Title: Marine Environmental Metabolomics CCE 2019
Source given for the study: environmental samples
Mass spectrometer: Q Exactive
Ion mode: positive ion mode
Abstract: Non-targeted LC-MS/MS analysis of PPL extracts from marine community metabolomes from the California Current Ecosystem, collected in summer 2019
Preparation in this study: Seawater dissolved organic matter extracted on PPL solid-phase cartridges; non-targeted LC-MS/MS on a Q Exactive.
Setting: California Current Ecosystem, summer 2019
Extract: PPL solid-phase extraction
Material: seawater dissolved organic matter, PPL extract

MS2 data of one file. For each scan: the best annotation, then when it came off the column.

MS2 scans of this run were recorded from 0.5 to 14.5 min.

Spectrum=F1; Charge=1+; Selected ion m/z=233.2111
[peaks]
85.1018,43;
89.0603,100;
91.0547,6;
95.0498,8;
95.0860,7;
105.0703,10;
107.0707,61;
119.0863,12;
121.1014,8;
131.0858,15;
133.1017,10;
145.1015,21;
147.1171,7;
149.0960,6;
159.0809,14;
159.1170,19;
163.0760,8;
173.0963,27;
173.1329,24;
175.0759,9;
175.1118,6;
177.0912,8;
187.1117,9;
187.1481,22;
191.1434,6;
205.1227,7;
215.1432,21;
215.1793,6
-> Ion C13H29O3+, likely [M+H]+ of C13H28O3; structure open. RT 10.0 min.
Fragment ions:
  m/z 85.1018 C6H13+
  m/z 95.0860 C7H11+
  m/z 107.0707 C4H11O3+
  m/z 121.1014 C9H13+

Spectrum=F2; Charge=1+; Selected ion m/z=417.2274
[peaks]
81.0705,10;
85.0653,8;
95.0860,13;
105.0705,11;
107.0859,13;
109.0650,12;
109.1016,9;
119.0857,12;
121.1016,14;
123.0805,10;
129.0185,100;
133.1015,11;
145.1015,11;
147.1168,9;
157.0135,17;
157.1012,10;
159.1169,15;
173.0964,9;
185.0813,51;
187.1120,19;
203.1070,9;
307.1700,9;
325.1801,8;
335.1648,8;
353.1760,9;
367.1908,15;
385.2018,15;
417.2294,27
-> Ion formula C24H33O6+; adduct and structure open. RT 10.2 min.
Fragment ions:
  m/z 81.0705 C6H9+
  m/z 85.0653 C5H9O+
  m/z 95.0860 C7H11+
  m/z 105.0705 C8H9+
  m/z 107.0859 C8H11+
  m/z 109.0650 C7H9O+
  m/z 109.1016 C8H13+
  m/z 119.0857 C9H11+
  m/z 121.1016 C9H13+
  m/z 123.0805 C8H11O+
  m/z 129.0185 C5H5O4+
  m/z 133.1015 C10H13+
  m/z 145.1015 C11H13+
  m/z 147.1168 C11H15+
  m/z 157.0135 C6H5O5+
  m/z 157.1012 C12H13+
  m/z 159.1169 C12H15+
  m/z 173.0964 C12H13O+
  m/z 185.0813 C9H13O4+
  m/z 187.1120 C13H15O+
  m/z 203.1070 C13H15O2+
  m/z 307.1700 C21H23O2+
  m/z 325.1801 C21H25O3+ (C3H8O3 lost)
  m/z 335.1648 C22H23O3+ (C2H10O3 lost)
  m/z 353.1760 C22H25O4+ (C2H8O2 lost)
  m/z 367.1908 C23H27O4+ (CH6O2 lost)
  m/z 385.2018 C23H29O5+ (CH4O lost)
  m/z 417.2294 C24H33O6+ (precursor)

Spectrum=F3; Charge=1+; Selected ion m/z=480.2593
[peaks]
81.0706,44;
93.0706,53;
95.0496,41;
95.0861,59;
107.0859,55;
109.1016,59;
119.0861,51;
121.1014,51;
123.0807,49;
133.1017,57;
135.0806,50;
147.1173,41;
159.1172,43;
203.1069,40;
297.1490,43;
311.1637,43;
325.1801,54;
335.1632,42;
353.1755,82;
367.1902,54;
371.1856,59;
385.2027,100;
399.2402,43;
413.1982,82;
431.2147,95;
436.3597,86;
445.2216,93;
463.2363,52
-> Ion C25H38NO8+, likely [M+NH4]+ of C25H34O8; structure open. RT 9.4 min.
Fragment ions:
  m/z 81.0706 C6H9+
  m/z 93.0706 C7H9+
  m/z 95.0496 C6H7O+
  m/z 95.0861 C7H11+
  m/z 107.0859 C8H11+
  m/z 109.1016 C8H13+
  m/z 119.0861 C9H11+
  m/z 121.1014 C9H13+
  m/z 123.0807 C8H11O+
  m/z 133.1017 C10H13+
  m/z 135.0806 C9H11O+
  m/z 147.1173 C11H15+
  m/z 159.1172 C12H15+
  m/z 203.1069 C13H15O2+
  m/z 353.1755 C22H25O4+
  m/z 371.1856 C22H27O5+
  m/z 385.2027 C23H29O5+ (C2H9NO3 lost)
  m/z 399.2402 C21H35O7+ (C4H3NO lost)
  m/z 413.1982 C24H29O6+ (CH9NO2 lost)

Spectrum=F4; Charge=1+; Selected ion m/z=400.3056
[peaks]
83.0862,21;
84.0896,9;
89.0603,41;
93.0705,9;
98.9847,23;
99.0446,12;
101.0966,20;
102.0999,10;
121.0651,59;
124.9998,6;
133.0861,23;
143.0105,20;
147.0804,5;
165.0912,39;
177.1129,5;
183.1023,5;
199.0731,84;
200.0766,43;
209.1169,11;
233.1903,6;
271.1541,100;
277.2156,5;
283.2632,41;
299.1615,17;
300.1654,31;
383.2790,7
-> Ion C22H42NO5+, likely [M+NH4]+ of C22H38O5; structure open. Class: Benzene and substituted derivatives. RT 10.4 min.
Structure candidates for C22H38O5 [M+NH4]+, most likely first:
  Triton X-45(n=4), CC(C)(C)CC(C)(C)c1ccc(OCCOCCOCCOCCO)cc1 (44%)
  not listed (56%)
Fragment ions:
  m/z 83.0862 C6H11+
  m/z 93.0705 C7H9+
  m/z 99.0446 C5H7O2+
  m/z 101.0966 C6H13O+
  m/z 121.0651 C8H9O+
  m/z 147.0804 C10H11O+
  m/z 165.0912 C10H13O2+
  m/z 183.1023 C10H15O3+
  m/z 209.1169 C12H17O3+
  m/z 271.1541 C14H23O5+
  m/z 283.2632 C18H35O2+

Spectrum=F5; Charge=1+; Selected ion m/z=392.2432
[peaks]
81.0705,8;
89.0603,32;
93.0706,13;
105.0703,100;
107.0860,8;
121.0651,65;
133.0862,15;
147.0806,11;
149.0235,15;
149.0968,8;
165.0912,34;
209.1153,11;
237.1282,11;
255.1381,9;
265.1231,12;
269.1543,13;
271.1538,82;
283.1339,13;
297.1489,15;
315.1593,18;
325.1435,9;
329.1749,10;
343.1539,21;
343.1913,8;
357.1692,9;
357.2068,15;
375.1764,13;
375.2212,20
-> Ion C22H34NO5+, likely [M+NH4]+ of C22H30O5; structure open. RT 9.7 min.
Fragment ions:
  m/z 81.0705 C6H9+
  m/z 93.0706 C7H9+
  m/z 105.0703 C8H9+
  m/z 107.0860 C8H11+
  m/z 121.0651 C8H9O+
  m/z 147.0806 C10H11O+
  m/z 149.0235 C8H5O3+
  m/z 149.0968 C10H13O+
  m/z 165.0912 C10H13O2+
  m/z 297.1489 C19H21O3+ (C3H13NO2 lost)
  m/z 315.1593 C19H23O4+ (C3H11NO lost)
  m/z 329.1749 C20H25O4+ (C2H9NO lost)
  m/z 343.1913 C21H27O4+ (CH7NO lost)
  m/z 357.2068 C22H29O4+ (H2O + NH3 lost)

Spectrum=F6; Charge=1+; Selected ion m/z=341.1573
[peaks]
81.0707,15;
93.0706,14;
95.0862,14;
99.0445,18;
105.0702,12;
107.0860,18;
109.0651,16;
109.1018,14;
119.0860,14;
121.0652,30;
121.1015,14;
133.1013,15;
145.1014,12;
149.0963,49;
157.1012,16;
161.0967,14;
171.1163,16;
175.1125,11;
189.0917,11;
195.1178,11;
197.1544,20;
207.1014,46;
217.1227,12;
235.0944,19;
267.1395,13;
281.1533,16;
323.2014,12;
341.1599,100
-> Ion C15H26NaO7+, likely [M+Na]+ of C15H26O7; structure open. Class: Carboxylic acids and derivatives. Another ion of the same compound would help confirm this. RT 9.8 min.
Fragment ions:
  m/z 81.0707 C6H9+
  m/z 93.0706 C7H9+
  m/z 95.0862 C7H11+
  m/z 99.0445 C5H7O2+
  m/z 105.0702 C8H9+
  m/z 107.0860 C8H11+
  m/z 109.0651 C7H9O+
  m/z 109.1018 C8H13+
  m/z 119.0860 C9H11+
  m/z 121.0652 C8H9O+
  m/z 121.1015 C9H13+
  m/z 133.1013 C10H13+
  m/z 145.1014 C11H13+
  m/z 149.0963 C10H13O+
  m/z 157.1012 C12H13+
  m/z 161.0967 C11H13O+
  m/z 175.1125 C12H15O+
  m/z 189.0917 C12H13O2+
  m/z 197.1544 C12H21O2+
  m/z 207.1014 C12H15O3+
  m/z 217.1227 C14H17O2+
  m/z 235.0944 C11H16NaO4+
  m/z 341.1599 C15H26NaO7+ (precursor)

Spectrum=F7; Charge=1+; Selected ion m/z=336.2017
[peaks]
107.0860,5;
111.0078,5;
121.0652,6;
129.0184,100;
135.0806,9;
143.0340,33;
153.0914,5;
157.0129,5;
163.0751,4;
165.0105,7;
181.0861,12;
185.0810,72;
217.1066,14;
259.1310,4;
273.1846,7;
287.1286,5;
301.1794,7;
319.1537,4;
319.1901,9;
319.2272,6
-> Ion C15H30NO7+, likely [M+NH4]+ of C15H26O7; structure open. Class: Carboxylic acids and derivatives. RT 9.8 min.
Structure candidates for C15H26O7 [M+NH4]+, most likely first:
  CCCCOC(=O)CC(O)(CC(=O)OCCCC)C(=O)OC (in silico) (8%)
  CCCCOC(=O)CC(O)(CC(=O)OC)C(=O)OCCCC (in silico) (4%)
  not listed (88%)
Fragment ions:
  m/z 107.0860 C8H11+
  m/z 111.0078 C5H3O3+
  m/z 121.0652 C8H9O+
  m/z 129.0184 C5H5O4+
  m/z 135.0806 C9H11O+
  m/z 143.0340 C6H7O4+
  m/z 153.0914 C9H13O2+
  m/z 157.0129 C6H5O5+
  m/z 163.0751 C10H11O2+
  m/z 181.0861 C10H13O3+

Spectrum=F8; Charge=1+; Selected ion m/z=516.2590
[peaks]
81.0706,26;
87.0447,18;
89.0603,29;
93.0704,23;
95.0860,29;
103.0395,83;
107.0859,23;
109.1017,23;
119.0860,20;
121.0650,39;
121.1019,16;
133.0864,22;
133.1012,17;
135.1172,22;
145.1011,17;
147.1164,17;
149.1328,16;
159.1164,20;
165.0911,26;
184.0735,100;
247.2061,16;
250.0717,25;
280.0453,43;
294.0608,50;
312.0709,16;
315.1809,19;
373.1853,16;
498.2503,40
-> Level 4: C28H38NO8+. RT 10.7 min.
Fragment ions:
  m/z 81.0706 C6H9+
  m/z 87.0447 C4H7O2+
  m/z 93.0704 C7H9+
  m/z 95.0860 C7H11+
  m/z 103.0395 C4H7O3+
  m/z 107.0859 C8H11+
  m/z 109.1017 C8H13+
  m/z 119.0860 C9H11+
  m/z 121.0650 C8H9O+
  m/z 121.1019 C9H13+
  m/z 133.1012 C10H13+
  m/z 135.1172 C10H15+
  m/z 145.1011 C11H13+
  m/z 147.1164 C11H15+
  m/z 149.1328 C11H17+
  m/z 159.1164 C12H15+
  m/z 165.0911 C10H13O2+
  m/z 184.0735 C9H12O4+•
  m/z 247.2061 C17H27O+
  m/z 250.0717 C12H12NO5+
  m/z 280.0453 C12H10NO7+
  m/z 294.0608 C13H12NO7+
  m/z 315.1809 C16H27O6+
  m/z 498.2503 C28H36NO7+ (H2O lost)

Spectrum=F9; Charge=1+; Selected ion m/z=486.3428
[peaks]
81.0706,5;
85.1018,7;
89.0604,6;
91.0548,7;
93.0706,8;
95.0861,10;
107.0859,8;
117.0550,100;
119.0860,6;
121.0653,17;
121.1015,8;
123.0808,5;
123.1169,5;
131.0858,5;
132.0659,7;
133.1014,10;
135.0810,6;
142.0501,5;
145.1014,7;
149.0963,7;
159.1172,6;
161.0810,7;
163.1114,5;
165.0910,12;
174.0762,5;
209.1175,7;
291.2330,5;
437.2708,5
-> Ion formula C26H48NO7+; adduct and structure open. RT 10.9 min.
Fragment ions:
  m/z 81.0706 C6H9+
  m/z 85.1018 C6H13+
  m/z 91.0548 C7H7+
  m/z 93.0706 C7H9+
  m/z 95.0861 C7H11+
  m/z 107.0859 C8H11+
  m/z 117.0550 C5H9O3+
  m/z 119.0860 C9H11+
  m/z 121.0653 C8H9O+
  m/z 121.1015 C9H13+
  m/z 123.0808 C8H11O+
  m/z 123.1169 C9H15+
  m/z 131.0858 C10H11+
  m/z 133.1014 C10H13+
  m/z 135.0810 C9H11O+
  m/z 145.1014 C11H13+
  m/z 149.0963 C10H13O+
  m/z 159.1172 C12H15+
  m/z 161.0810 C7H13O4+
  m/z 163.1114 C11H15O+
  m/z 165.0910 C10H13O2+
  m/z 174.0762 C7H12NO4+
  m/z 209.1175 C12H17O3+
  m/z 291.2330 C19H31O2+

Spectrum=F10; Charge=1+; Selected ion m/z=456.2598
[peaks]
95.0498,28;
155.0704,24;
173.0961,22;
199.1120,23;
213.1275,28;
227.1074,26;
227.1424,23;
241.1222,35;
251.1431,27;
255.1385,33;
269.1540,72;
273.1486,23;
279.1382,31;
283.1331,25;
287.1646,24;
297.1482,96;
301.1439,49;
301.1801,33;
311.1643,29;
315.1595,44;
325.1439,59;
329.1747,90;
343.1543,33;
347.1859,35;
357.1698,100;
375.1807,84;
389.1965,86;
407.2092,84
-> Ion C23H38NO8+, likely [M+NH4]+ of C23H34O8; structure open. RT 9.8 min.
Fragment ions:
  m/z 95.0498 C6H7O+
  m/z 155.0704 C8H11O3+
  m/z 173.0961 C12H13O+
  m/z 199.1120 C14H15O+
  m/z 213.1275 C15H17O+
  m/z 227.1074 C15H15O2+
  m/z 241.1222 C16H17O2+
  m/z 311.1643 C20H23O3+
  m/z 325.1439 C20H21O4+
  m/z 329.1747 C20H25O4+
  m/z 343.1543 C20H23O5+
  m/z 347.1859 C20H27O5+
  m/z 357.1698 C21H25O5+ (C2H13NO3 lost)
  m/z 375.1807 C21H27O6+ (C2H11NO2 lost)
  m/z 389.1965 C22H29O6+ (CH9NO2 lost)

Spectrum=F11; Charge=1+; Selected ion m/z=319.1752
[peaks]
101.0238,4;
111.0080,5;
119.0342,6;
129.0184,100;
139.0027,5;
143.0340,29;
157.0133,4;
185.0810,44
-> Ion C15H27O7+, likely [M+H]+ of C15H26O7; structure open. Class: Carboxylic acids and derivatives. RT 9.8 min.
Structure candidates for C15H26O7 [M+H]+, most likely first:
  CCCCOC(=O)CC(O)(CC(=O)OCCCC)C(=O)OC (in silico) (12%)
  CCCCOC(=O)CC(O)(CC(=O)OC)C(=O)OCCCC (in silico) (7%)
  CCCCOC(CC(=O)OC)(CC(=O)OCCC)C(=O)OC (3%)
  not listed (78%)
Fragment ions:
  m/z 101.0238 C4H5O3+
  m/z 111.0080 C5H3O3+
  m/z 119.0342 C4H7O4+
  m/z 129.0184 C5H5O4+
  m/z 143.0340 C6H7O4+
  m/z 157.0133 C6H5O5+
  m/z 185.0810 C9H13O4+
